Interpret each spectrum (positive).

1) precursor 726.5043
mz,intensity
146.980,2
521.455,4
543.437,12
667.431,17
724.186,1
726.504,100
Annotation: Lipid PC 30:1 (C38H74NO8P, [M+Na]+); chains and positions are not fixed. Retention 5.6 min.

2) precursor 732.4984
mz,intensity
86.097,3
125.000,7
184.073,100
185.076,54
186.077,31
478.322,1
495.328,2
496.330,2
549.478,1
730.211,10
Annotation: Lipid: PC O-34:8 (C42H70NO7P, [M+H]+). Retention 5.7 min.

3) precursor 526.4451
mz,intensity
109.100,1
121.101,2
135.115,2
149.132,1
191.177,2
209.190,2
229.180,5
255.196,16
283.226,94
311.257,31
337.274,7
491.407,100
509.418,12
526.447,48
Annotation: Fragments are those of a diacylglycerol. Mass fits DG 28:2, C31H56O5, as [M+NH4]+. Retention 5.8 min.

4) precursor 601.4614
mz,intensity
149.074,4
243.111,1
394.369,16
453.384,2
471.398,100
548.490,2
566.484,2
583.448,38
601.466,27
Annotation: Likely formula C33H64N2O5S ([M+H]+, ion C33H65N2O5S+). Class: Fatty Acyls. Retention 5.8 min.
Possible structures for C33H64N2O5S [M+H]+ (probability): CCCCCCCCCCCCCCCCCCCCCC(=O)SCCNC(=O)CCNC(=O)C(O)C(C)(C)CO (in silico): 19%; something else: 81%

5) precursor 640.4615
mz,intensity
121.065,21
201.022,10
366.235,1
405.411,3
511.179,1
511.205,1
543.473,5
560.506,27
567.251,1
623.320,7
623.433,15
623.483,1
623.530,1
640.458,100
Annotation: Likely formula C36H65NO6S ([M+H]+, ion C36H66NO6S+). Retention 5.9 min.
Possible structures for C36H65NO6S [M+H]+ (probability): O=C(CCCCCCCCCCCCCCCCCCCCCCCCCCCO)NCCc1ccc(OS(=O)(=O)O)cc1 (in silico): 20%; something else: 80%

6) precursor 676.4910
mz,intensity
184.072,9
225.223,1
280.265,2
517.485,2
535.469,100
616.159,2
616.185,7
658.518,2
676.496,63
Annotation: Formula only (level 4): ion C36H71NO8P+; adduct uncertain. Retention 6.0 min.

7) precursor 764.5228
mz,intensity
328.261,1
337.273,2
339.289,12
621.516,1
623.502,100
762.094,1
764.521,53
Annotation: Fragments are those of a phosphatidylethanolamine. Mass fits PE 38:6, C43H74NO8P, as [M+H]+. Sum composition; the individual chains are not resolved. Retention 6.1 min.

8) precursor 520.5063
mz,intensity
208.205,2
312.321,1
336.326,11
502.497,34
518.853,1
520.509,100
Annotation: Level 4: C34H66NO2+. Retention 6.2 min.

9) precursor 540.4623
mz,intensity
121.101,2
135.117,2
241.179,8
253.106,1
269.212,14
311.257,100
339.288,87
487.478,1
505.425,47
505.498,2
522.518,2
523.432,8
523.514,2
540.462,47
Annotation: DG 29:2, C32H58O5, [M+NH4]+; diacylglycerol by its class-specific fragments. Retention 6.2 min.

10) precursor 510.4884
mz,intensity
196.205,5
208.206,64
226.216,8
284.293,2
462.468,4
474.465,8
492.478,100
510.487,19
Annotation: Likely formula C32H63NO3 ([M+H]+, ion C32H64NO3+). Class: Sphingolipids. Retention 6.3 min.

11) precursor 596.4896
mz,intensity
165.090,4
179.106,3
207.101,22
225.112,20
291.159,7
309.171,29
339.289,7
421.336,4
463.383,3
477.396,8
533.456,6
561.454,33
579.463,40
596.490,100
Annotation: Ion formula probably C35H66NO6+. Retention 6.4 min.

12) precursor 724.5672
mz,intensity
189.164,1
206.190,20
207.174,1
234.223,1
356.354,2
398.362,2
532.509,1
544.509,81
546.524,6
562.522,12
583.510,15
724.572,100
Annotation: Likely formula C42H77NO8 ([M+H]+, ion C42H78NO8+). Retention 6.5 min.

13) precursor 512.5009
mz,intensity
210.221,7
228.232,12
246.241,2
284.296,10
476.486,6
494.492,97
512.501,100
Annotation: Lipid Cer 32:0;O2 (C32H65NO3, [M+H]+); chains and positions are not fixed. Retention 6.5 min.

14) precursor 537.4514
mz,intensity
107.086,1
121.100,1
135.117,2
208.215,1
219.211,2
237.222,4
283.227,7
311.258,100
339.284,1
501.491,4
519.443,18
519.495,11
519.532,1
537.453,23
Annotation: Ion formula probably C33H61O5+. This ion alone may not settle the call. Retention 6.5 min.

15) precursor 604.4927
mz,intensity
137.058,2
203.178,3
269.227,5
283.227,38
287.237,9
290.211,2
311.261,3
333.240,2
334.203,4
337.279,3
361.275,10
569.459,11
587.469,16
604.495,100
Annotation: diacylglycerol; DG 14:1_20:4; C37H62O5; [M+NH4]+. Retention 6.5 min.

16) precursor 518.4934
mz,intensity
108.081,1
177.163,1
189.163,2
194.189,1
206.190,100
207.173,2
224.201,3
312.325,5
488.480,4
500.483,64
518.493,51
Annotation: Ion formula C34H64NO2+; adduct and structure open. Class: Fatty Acyls. Retention 6.7 min.

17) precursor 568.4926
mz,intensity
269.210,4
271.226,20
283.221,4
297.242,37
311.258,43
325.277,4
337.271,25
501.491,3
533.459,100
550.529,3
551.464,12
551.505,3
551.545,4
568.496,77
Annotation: diacylglycerol; DG 31:2; C34H62O5; [M+NH4]+. Only the total of carbons and double bonds is known. Retention 6.7 min.

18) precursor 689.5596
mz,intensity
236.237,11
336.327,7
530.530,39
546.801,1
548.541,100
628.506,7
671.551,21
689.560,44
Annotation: Likely formula C38H77N2O6P ([M+H]+, ion C38H78N2O6P+). Class: Organic phosphoric acids and derivatives. Retention 6.7 min.

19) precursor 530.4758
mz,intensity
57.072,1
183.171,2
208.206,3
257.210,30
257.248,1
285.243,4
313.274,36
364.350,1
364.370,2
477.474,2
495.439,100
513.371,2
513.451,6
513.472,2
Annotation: Fragments are those of a diacylglycerol. Mass fits DG 12:0_16:0, C31H60O5, as [M+NH4]+. Retention 6.8 min.

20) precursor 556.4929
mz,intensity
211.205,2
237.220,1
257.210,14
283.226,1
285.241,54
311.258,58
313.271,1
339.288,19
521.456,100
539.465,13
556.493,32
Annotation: diacylglycerol; DG 14:0_16:1; C33H62O5; [M+NH4]+. Double-bond positions are not determined. Retention 6.8 min.

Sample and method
Method: QTOF positive mode
Run type: pooled QC
Data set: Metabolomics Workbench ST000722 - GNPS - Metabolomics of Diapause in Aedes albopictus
